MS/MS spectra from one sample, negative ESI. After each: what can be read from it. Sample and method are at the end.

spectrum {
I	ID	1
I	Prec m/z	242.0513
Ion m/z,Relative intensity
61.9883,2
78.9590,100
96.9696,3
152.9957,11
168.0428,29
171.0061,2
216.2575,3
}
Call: No annotation.

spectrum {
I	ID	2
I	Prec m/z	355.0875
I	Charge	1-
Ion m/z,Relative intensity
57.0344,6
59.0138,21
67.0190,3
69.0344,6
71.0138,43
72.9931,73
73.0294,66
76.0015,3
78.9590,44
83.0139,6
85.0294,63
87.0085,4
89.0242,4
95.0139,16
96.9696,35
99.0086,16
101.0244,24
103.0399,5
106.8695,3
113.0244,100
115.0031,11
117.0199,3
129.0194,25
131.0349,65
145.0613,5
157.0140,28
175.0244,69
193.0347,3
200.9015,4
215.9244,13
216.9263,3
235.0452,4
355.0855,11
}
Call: Ion formula C12H19O12-; adduct and structure open. Estimated probability 1.00.
Annotated peaks: 355.0855: C12H19O12- (precursor); 235.0452: C8H11O8-; 175.0244: C6H7O6-; 157.0140: C6H5O5-; 131.0349: C5H7O4-; 129.0194: C5H5O4-; 115.0031: C4H3O4-; 113.0244: C5H5O3-; 103.0399: C4H7O3-; 101.0244: C4H5O3-; 99.0086: C4H3O3-; 95.0139: C5H3O2-; 85.0294: C4H5O2-; 83.0139: C4H3O2-; 73.0294: C3H5O2-; 72.9931: C2HO3-; 71.0138: C3H3O2-; 69.0344: C4H5O-; 59.0138: C2H3O2-; 57.0344: C3H5O-

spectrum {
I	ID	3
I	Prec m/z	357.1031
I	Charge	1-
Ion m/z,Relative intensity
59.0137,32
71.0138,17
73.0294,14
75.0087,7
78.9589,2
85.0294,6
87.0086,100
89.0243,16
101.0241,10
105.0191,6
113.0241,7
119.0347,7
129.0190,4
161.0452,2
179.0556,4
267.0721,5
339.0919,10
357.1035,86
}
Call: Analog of Palatinose (O=C(CO)C(O)C(O)C(O)COC1OC(CO)C(O)C(O)C1O); mass difference +15.9949, +O. So [M-H]- of C12H22O12. Reads as an extra oxygen (hydroxylated or oxidized form). The link is tentative. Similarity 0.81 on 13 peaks.
Annotated peaks: 357.1035: C12H21O12- (precursor); 129.0190: C5H5O4-; 119.0347: C4H7O4-; 113.0241: C5H5O3-; 105.0191: C3H5O4-; 101.0241: C4H5O3-; 89.0243: C3H5O3-; 87.0086: C3H3O3-; 85.0294: C4H5O2-; 75.0087: C2H3O3-; 73.0294: C3H5O2-; 71.0138: C3H3O2-; 59.0137: C2H3O2-

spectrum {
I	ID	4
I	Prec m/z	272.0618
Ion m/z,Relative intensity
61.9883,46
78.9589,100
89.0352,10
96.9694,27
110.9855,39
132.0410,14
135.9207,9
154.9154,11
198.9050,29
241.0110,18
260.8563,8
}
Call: No annotation.

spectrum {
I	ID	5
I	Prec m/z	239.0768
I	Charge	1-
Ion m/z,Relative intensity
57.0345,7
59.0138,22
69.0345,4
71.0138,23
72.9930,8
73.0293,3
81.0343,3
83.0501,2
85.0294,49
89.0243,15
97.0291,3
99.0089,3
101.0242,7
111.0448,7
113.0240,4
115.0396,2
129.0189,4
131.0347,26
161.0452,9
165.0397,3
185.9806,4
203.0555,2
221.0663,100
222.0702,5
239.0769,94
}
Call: Ion formula C8H15O8-; adduct and structure open. Estimated probability 0.99.
Annotated peaks: 239.0769: C8H15O8- (precursor); 221.0663: C8H13O7- loss of H2O; 161.0452: C6H9O5- loss of C2H6O3; 131.0347: C5H7O4-; 111.0448: C6H7O2-; 101.0242: C4H5O3-; 89.0243: C3H5O3-; 85.0294: C4H5O2-; 72.9930: C2HO3-; 71.0138: C3H3O2-; 59.0138: C2H3O2-; 57.0345: C3H5O-

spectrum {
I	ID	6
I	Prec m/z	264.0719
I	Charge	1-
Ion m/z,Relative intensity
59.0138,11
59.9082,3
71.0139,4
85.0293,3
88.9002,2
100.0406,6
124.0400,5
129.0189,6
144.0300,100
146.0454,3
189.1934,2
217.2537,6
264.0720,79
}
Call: Likely formula C9H15NO8 ([M-H]-, ion C9H14NO8-). Estimated probability 0.93.
Annotated peaks: 264.0720: C9H14NO8- (precursor); 144.0300: C5H6NO4-; 129.0189: C5H5O4-; 124.0400: C6H6NO2-; 100.0406: C4H6NO2-; 71.0139: C3H3O2-; 59.0138: C2H3O2-

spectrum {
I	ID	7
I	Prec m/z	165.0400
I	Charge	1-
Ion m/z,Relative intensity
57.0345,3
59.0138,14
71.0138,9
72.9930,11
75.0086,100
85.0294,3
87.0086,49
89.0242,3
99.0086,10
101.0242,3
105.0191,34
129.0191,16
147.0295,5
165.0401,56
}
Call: Ion formula C5H9O6-; adduct and structure open. Class: Organooxygen compounds. Estimated probability 1.00.
Annotated peaks: 165.0401: C5H9O6- (precursor); 147.0295: C5H7O5- loss of H2O; 129.0191: C5H5O4- loss of 2 H2O; 105.0191: C3H5O4- loss of C2H4O2; 99.0086: C4H3O3- loss of CH6O3; 87.0086: C3H3O3- loss of C2H6O3; 75.0086: C2H3O3- loss of C3H6O3; 72.9930: C2HO3- loss of C3H8O3; 71.0138: C3H3O2- loss of C2H6O4; 59.0138: C2H3O2-

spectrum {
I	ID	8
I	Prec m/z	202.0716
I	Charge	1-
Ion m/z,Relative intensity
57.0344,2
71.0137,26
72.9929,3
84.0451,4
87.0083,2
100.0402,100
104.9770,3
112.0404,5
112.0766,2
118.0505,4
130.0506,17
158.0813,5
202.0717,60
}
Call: Likely formula C8H13NO5 ([M-H]-, ion C8H12NO5-). Class: Carboxylic acids and derivatives. Estimated probability 0.97.
Structure candidates for C8H13NO5 [M-H]-, most likely first: 0.23 1-(3-carboxy-3-hydroxypropyl)azetidine-2-carboxylic acid, O=C(O)C(O)CCN1CCC1C(=O)O; 0.13 CC(C(=O)O)N1CC(O)CC1C(=O)O; 0.03 1-(2-carboxyethyl)-4-hydroxypyrrolidine-2-carboxylic acid, O=C(O)CCN1CC(O)CC1C(=O)O; 0.61 something else
Annotated peaks: 202.0717: C8H12NO5- (precursor); 158.0813: C7H12NO3- loss of CO2; 130.0506: C5H8NO3- loss of C3H4O2; 118.0505: C4H8NO3- loss of C4H4O2; 112.0404: C5H6NO2- loss of C3H6O3; 100.0402: C4H6NO2-; 71.0137: C3H3O2-
